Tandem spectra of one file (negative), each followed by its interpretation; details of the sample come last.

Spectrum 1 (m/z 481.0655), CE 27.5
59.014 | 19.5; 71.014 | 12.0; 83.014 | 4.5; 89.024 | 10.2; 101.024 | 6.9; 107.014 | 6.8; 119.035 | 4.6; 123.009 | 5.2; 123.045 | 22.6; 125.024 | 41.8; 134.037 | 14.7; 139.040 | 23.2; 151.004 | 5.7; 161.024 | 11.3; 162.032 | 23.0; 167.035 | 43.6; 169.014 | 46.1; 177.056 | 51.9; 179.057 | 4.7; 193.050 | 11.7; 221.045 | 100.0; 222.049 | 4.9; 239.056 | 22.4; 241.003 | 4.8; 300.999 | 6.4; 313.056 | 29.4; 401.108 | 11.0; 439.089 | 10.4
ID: Best ion formula, uncertain: C17H21O14S-.
Fragment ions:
59.014: C2H3O2-
71.014: C3H3O2-
83.014: C4H3O2-
89.024: C3H5O3-
101.024: C4H5O3-
119.035: C4H7O4-
123.045: C7H7O2-
125.024: C6H5O3-
134.037: C8H6O2-•
139.040: C7H7O3-
161.024: C9H5O3-
162.032: C9H6O3-•
167.035: C8H7O4-
169.014: C7H5O5-
177.056: C10H9O3-
179.057: C6H11O6-
193.050: C10H9O4-
221.045: C11H9O5-
239.056: C11H11O6-
241.003: C6H9O8S-
313.056: C13H13O9- (loss of C4H8O5S)

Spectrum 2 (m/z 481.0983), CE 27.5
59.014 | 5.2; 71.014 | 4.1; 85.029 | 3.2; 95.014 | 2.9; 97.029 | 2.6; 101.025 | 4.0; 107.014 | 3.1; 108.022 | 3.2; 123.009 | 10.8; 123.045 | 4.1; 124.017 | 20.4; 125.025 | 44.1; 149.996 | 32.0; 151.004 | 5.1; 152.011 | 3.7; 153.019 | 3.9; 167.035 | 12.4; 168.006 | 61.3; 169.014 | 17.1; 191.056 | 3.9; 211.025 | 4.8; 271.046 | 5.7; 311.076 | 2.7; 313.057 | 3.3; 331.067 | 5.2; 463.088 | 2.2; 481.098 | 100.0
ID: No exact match. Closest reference: a known compound, COc1cc(C(=O)O)ccc1OC1OC(COC(=O)c2ccc(O)c(O)c2)C(O)C(O)C1O ([M-H]- 465.1038), shifted by +15.9949 (+O). Likely C21H22O13, observed as [M-H]-. The scaffold is a hypothesis. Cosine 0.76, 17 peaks.
Fragment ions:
59.014: C2H3O2-
71.014: C3H3O2-
85.029: C4H5O2-
95.014: C5H3O2-
97.029: C5H5O2-
101.025: C4H5O3-
123.045: C7H7O2-
124.017: C6H4O3-•
125.025: C6H5O3-
153.019: C7H5O4-
167.035: C8H7O4-
168.006: C7H4O5-•
169.014: C7H5O5-
211.025: C9H7O6-
313.057: C13H13O9- (loss of C8H8O4)
481.098: precursor

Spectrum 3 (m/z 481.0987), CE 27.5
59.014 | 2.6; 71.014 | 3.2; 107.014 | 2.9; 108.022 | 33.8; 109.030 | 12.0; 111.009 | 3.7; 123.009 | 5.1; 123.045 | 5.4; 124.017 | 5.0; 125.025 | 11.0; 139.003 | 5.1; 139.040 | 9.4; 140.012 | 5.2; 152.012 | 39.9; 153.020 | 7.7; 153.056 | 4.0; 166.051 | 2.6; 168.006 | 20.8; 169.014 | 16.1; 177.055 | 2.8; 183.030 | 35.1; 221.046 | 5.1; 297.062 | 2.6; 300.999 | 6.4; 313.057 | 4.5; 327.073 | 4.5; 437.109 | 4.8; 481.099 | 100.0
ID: C21H21O13-; most likely C21H22O13 as [M-H]-. No structure assigned. Class: Organooxygen compounds.
Fragment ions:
59.014: C2H3O2-
71.014: C3H3O2-
108.022: C6H4O2-•
109.030: C6H5O2-
111.009: C5H3O3-
123.045: C7H7O2-
124.017: C6H4O3-•
125.025: C6H5O3-
139.040: C7H7O3-
140.012: C6H4O4-•
152.012: C7H4O4-•
153.020: C7H5O4-
153.056: C8H9O3-
168.006: C7H4O5-•
169.014: C7H5O5-
177.055: C10H9O3-
183.030: C8H7O5-
221.046: C11H9O5-
297.062: C13H13O8- (loss of C8H8O5)
313.057: C13H13O9- (loss of C8H8O4)
327.073: C14H15O9- (loss of C7H6O4)
437.109: C20H21O11- (loss of CO2)
481.099: precursor

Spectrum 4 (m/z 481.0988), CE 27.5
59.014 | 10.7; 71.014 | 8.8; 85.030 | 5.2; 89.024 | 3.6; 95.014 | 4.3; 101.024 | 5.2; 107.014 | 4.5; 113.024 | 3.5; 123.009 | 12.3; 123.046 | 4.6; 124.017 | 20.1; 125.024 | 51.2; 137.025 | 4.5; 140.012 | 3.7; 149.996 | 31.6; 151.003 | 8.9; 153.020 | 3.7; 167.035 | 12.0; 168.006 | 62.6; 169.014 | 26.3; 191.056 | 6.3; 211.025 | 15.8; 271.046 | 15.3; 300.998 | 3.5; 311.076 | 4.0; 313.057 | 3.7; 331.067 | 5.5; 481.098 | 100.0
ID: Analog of [3,4,5-trihydroxy-6-(3,4,5-trihydroxybenzoyl)oxyoxan-2-yl]methyl 3,4,5-trihydroxybenzoate (O=C(OCC1OC(OC(=O)c2cc(O)c(O)c(O)c2)C(O)C(O)C1O)c1cc(O)c(O)c(O)c1); mass difference -1.9793, +CH2 -O. Likely C21H22O13, observed as [M-H]-. The link is tentative. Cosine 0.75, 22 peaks.
Fragment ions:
59.014: C2H3O2-
71.014: C3H3O2-
85.030: C4H5O2-
89.024: C3H5O3-
95.014: C5H3O2-
101.024: C4H5O3-
113.024: C5H5O3-
123.046: C7H7O2-
124.017: C6H4O3-•
125.024: C6H5O3-
137.025: C7H5O3-
167.035: C8H7O4-
168.006: C7H4O5-•
169.014: C7H5O5-
211.025: C9H7O6-
271.046: C11H11O8-
313.057: C13H13O9- (loss of C8H8O4)
331.067: C13H15O10- (loss of C8H6O3)
481.098: precursor

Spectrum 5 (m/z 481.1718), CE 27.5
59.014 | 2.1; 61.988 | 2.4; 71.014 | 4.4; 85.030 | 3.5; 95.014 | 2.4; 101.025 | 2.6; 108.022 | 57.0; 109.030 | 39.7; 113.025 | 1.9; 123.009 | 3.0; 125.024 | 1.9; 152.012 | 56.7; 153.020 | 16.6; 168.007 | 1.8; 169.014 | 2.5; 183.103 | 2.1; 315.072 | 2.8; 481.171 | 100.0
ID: C23H29O11-; most likely C23H30O11 as [M-H]-. No structure assigned. Class: Saccharolipids.
Fragment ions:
71.014: C3H3O2-
85.030: C4H5O2-
95.014: C5H3O2-
101.025: C4H5O3-
108.022: C6H4O2-•
109.030: C6H5O2-
152.012: C7H4O4-•
153.020: C7H5O4-
169.014: C7H5O5-
315.072: C13H15O9- (loss of C10H14O2)
481.171: precursor
Possible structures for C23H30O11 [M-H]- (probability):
0.15 CC(C)(O)C1CC=C(C(=O)OCC2OC(Oc3ccc(O)c(C(=O)O)c3)C(O)C(O)C2O)CC1 (in silico)
0.85 other

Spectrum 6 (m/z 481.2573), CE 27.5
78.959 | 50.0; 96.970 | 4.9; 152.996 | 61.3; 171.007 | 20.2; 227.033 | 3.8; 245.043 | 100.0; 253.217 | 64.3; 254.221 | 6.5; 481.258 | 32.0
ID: LPG 16:1, C22H43O9P, [M-H]-; lysophosphatidylglycerol by its class-specific fragments.
Fragment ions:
78.959: O3P-
96.970: H2O4P-
152.996: C3H6O5P-
171.007: C3H8O6P-
245.043: C6H14O8P-
253.217: C16H29O2-
481.258: precursor

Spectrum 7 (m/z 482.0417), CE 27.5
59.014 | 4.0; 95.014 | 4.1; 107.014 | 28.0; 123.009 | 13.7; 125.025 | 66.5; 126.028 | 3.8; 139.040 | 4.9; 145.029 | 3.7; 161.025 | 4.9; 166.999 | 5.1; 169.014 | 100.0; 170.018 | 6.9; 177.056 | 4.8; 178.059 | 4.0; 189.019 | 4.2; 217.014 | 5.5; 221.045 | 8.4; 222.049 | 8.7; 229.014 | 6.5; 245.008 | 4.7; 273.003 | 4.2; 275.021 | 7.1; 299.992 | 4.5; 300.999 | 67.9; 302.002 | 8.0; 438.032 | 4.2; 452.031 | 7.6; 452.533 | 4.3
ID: Unknown.

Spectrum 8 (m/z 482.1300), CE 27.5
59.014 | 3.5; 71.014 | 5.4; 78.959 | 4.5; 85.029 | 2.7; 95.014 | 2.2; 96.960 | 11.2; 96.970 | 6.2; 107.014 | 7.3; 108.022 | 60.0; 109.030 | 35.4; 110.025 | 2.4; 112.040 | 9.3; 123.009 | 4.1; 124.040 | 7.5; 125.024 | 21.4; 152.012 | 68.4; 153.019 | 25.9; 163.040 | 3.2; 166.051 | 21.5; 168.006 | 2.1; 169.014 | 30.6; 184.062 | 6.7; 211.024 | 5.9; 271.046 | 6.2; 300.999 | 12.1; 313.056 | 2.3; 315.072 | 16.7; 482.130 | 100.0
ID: Ion formula C21H24NO12-; adduct and structure open.
Fragment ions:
59.014: C2H3O2-
71.014: C3H3O2-
108.022: C6H4O2-•
109.030: C6H5O2-
112.040: C5H6NO2-
124.040: C6H6NO2-
125.024: C6H5O3-
152.012: C7H4O4-•
153.019: C7H5O4-
163.040: C9H7O3-
166.051: C8H8NO3-
169.014: C7H5O5-
184.062: C8H10NO4-
211.024: C9H7O6-
271.046: C11H11O8-
315.072: C13H15O9- (loss of C8H9NO3)
482.130: precursor

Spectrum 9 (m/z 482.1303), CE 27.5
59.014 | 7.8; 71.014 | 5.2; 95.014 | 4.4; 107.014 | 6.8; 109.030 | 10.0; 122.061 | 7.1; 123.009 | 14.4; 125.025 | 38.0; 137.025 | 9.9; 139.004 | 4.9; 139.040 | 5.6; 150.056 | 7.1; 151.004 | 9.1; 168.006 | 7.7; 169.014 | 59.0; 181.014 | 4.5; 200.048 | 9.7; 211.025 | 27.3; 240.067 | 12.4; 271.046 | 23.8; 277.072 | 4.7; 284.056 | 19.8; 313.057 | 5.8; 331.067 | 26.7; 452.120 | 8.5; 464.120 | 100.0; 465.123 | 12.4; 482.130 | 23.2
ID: C21H24NO12-; most likely C21H25NO12 as [M-H]-. No structure assigned.
Fragment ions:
59.014: C2H3O2-
71.014: C3H3O2-
95.014: C5H3O2-
109.030: C6H5O2-
122.061: C7H8NO-
125.025: C6H5O3-
137.025: C7H5O3-
139.040: C7H7O3-
150.056: C8H8NO2-
169.014: C7H5O5-
181.014: C8H5O5-
211.025: C9H7O6-
240.067: C14H10NO3-
271.046: C11H11O8-
277.072: C14H13O6-
284.056: C15H10NO5- (loss of C6H14O7)
313.057: C13H13O9- (loss of C8H11NO3)
331.067: C13H15O10- (loss of C8H9NO2)
452.120: C20H22NO11- (loss of CH2O)
464.120: C21H22NO11- (loss of H2O)
482.130: precursor
Possible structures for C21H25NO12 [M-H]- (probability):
0.19 Cc1ncc(COC2OC(COC(=O)c3cc(O)c(O)c(O)c3)C(O)C(O)C2O)c(CO)c1O (in silico)
0.81 other

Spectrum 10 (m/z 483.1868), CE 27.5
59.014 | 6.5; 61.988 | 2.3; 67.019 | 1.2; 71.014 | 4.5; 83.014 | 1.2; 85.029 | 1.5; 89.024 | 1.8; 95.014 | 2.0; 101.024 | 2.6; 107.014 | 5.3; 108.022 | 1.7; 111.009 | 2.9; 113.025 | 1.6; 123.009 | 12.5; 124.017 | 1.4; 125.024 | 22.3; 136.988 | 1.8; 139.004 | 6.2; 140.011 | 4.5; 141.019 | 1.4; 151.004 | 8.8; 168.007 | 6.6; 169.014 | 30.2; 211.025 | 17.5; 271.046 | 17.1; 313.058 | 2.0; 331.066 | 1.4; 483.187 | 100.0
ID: C23H31O11-; most likely C23H32O11 as [M-H]-. No structure assigned.
Fragment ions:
59.014: C2H3O2-
71.014: C3H3O2-
85.029: C4H5O2-
89.024: C3H5O3-
95.014: C5H3O2-
101.024: C4H5O3-
111.009: C5H3O3-
113.025: C5H5O3-
125.024: C6H5O3-
140.011: C6H4O4-•
141.019: C6H5O4-
168.007: C7H4O5-•
169.014: C7H5O5-
211.025: C9H7O6-
271.046: C11H11O8-
313.058: C13H13O9- (loss of C10H18O2)
483.187: precursor
Possible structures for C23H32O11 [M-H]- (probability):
0.10 CC(C)(O)C1CC=C(COC2OC(COC(=O)c3cc(O)c(O)c(O)c3)C(O)C(O)C2O)CC1
0.06 CC1(C)OC2(C)CCC1CC2OC1OC(COC(=O)c2cc(O)c(O)c(O)c2)C(O)C(O)C1O
0.84 other

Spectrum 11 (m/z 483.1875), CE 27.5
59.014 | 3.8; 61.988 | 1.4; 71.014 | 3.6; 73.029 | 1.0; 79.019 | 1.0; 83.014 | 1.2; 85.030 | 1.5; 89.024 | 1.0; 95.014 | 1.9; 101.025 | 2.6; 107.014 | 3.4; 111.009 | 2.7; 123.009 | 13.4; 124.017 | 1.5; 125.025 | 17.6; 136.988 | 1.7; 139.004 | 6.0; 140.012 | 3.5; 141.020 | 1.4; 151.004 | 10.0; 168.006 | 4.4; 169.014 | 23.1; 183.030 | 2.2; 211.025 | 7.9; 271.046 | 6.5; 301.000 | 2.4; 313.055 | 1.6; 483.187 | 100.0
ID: C23H31O11-; most likely C23H32O11 as [M-H]-. No structure assigned.
Fragment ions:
59.014: C2H3O2-
71.014: C3H3O2-
73.029: C3H5O2-
79.019: C5H3O-
83.014: C4H3O2-
85.030: C4H5O2-
89.024: C3H5O3-
95.014: C5H3O2-
101.025: C4H5O3-
111.009: C5H3O3-
125.025: C6H5O3-
140.012: C6H4O4-•
141.020: C6H5O4-
168.006: C7H4O5-•
169.014: C7H5O5-
183.030: C8H7O5-
211.025: C9H7O6-
271.046: C11H11O8-
483.187: precursor
Possible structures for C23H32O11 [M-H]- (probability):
0.10 CC(C)(O)C1CC=C(COC2OC(COC(=O)c3cc(O)c(O)c(O)c3)C(O)C(O)C2O)CC1
0.06 CC1(C)OC2(C)CCC1CC2OC1OC(COC(=O)c2cc(O)c(O)c(O)c2)C(O)C(O)C1O
0.84 other

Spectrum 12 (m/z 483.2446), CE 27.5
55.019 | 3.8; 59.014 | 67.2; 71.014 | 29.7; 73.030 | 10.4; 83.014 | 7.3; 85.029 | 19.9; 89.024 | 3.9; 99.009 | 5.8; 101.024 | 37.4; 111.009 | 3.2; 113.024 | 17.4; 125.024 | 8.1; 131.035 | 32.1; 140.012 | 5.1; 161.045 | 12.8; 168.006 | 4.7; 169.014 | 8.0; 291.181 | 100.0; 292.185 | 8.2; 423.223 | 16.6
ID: Ion formula C21H39O12-; adduct and structure open. Class: Fatty Acyls.
Fragment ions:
59.014: C2H3O2-
71.014: C3H3O2-
73.030: C3H5O2-
83.014: C4H3O2-
85.029: C4H5O2-
99.009: C4H3O3-
101.024: C4H5O3-
113.024: C5H5O3-
125.024: C6H5O3-
131.035: C5H7O4-
161.045: C6H9O5-
169.014: C7H5O5-
291.181: C14H27O6- (loss of C7H12O6)
423.223: C19H35O10- (loss of C2H4O2)

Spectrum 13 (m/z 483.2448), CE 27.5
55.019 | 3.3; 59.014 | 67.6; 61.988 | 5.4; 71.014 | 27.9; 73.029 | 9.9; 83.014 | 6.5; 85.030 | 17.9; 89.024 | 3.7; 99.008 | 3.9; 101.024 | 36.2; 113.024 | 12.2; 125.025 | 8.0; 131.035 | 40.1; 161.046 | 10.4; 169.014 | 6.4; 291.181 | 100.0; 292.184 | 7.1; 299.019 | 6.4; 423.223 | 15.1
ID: C21H39O12-; most likely C19H36O10 as [M+CH3COO]-. No structure assigned.
Fragment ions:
59.014: C2H3O2-
71.014: C3H3O2-
73.029: C3H5O2-
83.014: C4H3O2-
85.030: C4H5O2-
101.024: C4H5O3-
113.024: C5H5O3-
125.025: C6H5O3-
131.035: C5H7O4-
161.046: C6H9O5-
169.014: C7H5O5-
291.181: C14H27O6- (loss of C7H12O6)
423.223: C19H35O10- (loss of C2H4O2)
Possible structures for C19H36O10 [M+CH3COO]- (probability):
0.10 CCCCCCCCOC1OC(COC2OCC(O)C(O)C2O)C(O)C(O)C1O
0.90 other

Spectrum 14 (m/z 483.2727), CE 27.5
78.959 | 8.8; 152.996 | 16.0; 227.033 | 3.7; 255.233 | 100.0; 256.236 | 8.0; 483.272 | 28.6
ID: Lipid: LPG 16:0 (C22H45O9P, [M-H]-).
Fragment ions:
78.959: O3P-
152.996: C3H6O5P-
255.233: C16H31O2-
483.272: precursor

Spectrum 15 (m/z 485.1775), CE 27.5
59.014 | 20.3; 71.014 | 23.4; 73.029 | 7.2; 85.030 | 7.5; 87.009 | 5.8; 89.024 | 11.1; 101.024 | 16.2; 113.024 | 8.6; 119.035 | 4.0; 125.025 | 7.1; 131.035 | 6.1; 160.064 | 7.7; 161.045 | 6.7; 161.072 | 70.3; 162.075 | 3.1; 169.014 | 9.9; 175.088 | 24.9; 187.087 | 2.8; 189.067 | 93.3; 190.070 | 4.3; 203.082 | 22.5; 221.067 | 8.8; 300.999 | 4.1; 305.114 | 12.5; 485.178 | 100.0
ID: C21H29N2O11-; most likely C21H30N2O11 as [M-H]-. No structure assigned.
Fragment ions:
59.014: C2H3O2-
71.014: C3H3O2-
73.029: C3H5O2-
85.030: C4H5O2-
87.009: C3H3O3-
89.024: C3H5O3-
101.024: C4H5O3-
113.024: C5H5O3-
119.035: C4H7O4-
125.025: C6H5O3-
131.035: C5H7O4-
161.045: C6H9O5-
161.072: C9H9N2O-
169.014: C7H5O5-
175.088: C10H11N2O-
189.067: C10H9N2O2-
203.082: C11H11N2O2-
221.067: C8H13O7-
305.114: C15H17N2O5- (loss of C6H12O6)
485.178: precursor

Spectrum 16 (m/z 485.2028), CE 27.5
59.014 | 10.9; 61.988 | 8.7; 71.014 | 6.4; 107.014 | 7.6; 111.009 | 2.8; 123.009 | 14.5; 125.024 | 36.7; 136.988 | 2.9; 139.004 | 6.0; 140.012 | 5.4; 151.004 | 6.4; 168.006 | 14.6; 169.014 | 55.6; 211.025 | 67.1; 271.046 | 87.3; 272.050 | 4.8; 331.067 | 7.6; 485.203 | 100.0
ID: C23H33O11-; most likely C23H34O11 as [M-H]-. No structure assigned.
Fragment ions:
59.014: C2H3O2-
71.014: C3H3O2-
125.024: C6H5O3-
168.006: C7H4O5-•
169.014: C7H5O5-
211.025: C9H7O6-
271.046: C11H11O8-
331.067: C13H15O10- (loss of C10H18O)
485.203: precursor

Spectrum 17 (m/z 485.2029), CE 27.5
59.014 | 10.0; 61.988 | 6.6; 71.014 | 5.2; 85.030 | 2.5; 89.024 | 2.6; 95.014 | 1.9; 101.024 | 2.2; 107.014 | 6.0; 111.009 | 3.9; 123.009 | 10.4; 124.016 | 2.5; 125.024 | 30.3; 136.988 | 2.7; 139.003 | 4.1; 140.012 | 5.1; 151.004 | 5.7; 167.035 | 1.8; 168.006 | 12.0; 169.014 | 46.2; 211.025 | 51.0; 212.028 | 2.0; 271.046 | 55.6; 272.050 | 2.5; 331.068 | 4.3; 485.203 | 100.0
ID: Ion formula C23H33O11-; adduct and structure open.
Fragment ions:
59.014: C2H3O2-
71.014: C3H3O2-
85.030: C4H5O2-
89.024: C3H5O3-
111.009: C5H3O3-
125.024: C6H5O3-
168.006: C7H4O5-•
169.014: C7H5O5-
211.025: C9H7O6-
271.046: C11H11O8-
331.068: C13H15O10- (loss of C10H18O)
485.203: precursor

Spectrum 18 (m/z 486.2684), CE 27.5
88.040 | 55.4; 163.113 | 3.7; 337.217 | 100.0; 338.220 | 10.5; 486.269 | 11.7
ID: No annotation.

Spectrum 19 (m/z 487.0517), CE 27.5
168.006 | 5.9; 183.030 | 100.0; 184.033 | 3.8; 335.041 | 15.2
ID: C22H15O13-; most likely C22H16O13 as [M-H]-. No structure assigned.
Fragment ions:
183.030: C8H7O5-
335.041: C15H11O9- (loss of C7H4O4)

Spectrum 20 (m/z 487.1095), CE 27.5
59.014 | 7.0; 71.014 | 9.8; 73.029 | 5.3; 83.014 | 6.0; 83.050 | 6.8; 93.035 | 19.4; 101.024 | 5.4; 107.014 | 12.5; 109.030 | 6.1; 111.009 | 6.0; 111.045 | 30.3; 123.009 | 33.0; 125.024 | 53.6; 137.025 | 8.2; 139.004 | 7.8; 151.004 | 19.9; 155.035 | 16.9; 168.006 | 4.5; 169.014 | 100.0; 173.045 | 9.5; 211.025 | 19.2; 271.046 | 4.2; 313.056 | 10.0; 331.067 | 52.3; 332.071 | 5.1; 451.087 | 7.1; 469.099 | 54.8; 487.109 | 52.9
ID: C20H23O14-; most likely C20H24O14 as [M-H]-. No structure assigned.
Fragment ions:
59.014: C2H3O2-
71.014: C3H3O2-
73.029: C3H5O2-
83.014: C4H3O2-
83.050: C5H7O-
93.035: C6H5O-
101.024: C4H5O3-
109.030: C6H5O2-
111.009: C5H3O3-
111.045: C6H7O2-
125.024: C6H5O3-
137.025: C7H5O3-
155.035: C7H7O4-
169.014: C7H5O5-
173.045: C7H9O5-
211.025: C9H7O6-
271.046: C11H11O8-
313.056: C13H13O9- (loss of C7H10O5)
331.067: C13H15O10- (loss of C7H8O4)
469.099: C20H21O13- (loss of H2O)
487.109: precursor

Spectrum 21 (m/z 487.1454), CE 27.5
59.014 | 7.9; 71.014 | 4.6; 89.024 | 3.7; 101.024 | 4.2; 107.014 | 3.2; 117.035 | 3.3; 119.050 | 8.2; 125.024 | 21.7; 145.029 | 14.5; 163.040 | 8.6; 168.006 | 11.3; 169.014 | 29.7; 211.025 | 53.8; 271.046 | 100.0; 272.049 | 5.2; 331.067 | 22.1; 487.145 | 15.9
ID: C21H27O13-; most likely C21H28O13 as [M-H]-. No structure assigned.
Fragment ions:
59.014: C2H3O2-
71.014: C3H3O2-
101.024: C4H5O3-
119.050: C8H7O-
125.024: C6H5O3-
145.029: C9H5O2-
163.040: C9H7O3-
168.006: C7H4O5-•
169.014: C7H5O5-
211.025: C9H7O6-
271.046: C11H11O8-
331.067: C13H15O10- (loss of C8H12O3)
487.145: precursor

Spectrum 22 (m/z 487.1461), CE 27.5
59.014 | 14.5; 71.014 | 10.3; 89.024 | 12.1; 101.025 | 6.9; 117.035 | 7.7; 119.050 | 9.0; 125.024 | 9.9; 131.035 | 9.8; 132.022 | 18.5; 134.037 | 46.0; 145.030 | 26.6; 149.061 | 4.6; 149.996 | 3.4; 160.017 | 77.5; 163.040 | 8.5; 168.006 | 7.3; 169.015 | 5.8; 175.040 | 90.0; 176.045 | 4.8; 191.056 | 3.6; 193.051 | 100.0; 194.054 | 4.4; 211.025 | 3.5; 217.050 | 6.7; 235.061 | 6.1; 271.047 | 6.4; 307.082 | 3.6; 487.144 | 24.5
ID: C21H27O13-; most likely C21H28O13 as [M-H]-. No structure assigned.
Fragment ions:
59.014: C2H3O2-
71.014: C3H3O2-
89.024: C3H5O3-
101.025: C4H5O3-
117.035: C8H5O-
119.050: C8H7O-
125.024: C6H5O3-
131.035: C5H7O4-
134.037: C8H6O2-•
145.030: C9H5O2-
149.061: C9H9O2-
163.040: C9H7O3-
169.015: C7H5O5-
175.040: C10H7O3-
193.051: C10H9O4-
217.050: C12H9O4-
235.061: C12H11O5-
271.047: C11H11O8-
487.144: precursor

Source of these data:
Study organism: Toxicodendron succedaneum
MS platform: Q Exactive
Project: Reference metabolome of Toxicodendron succedaneum, several tissues, redundant spectra removed
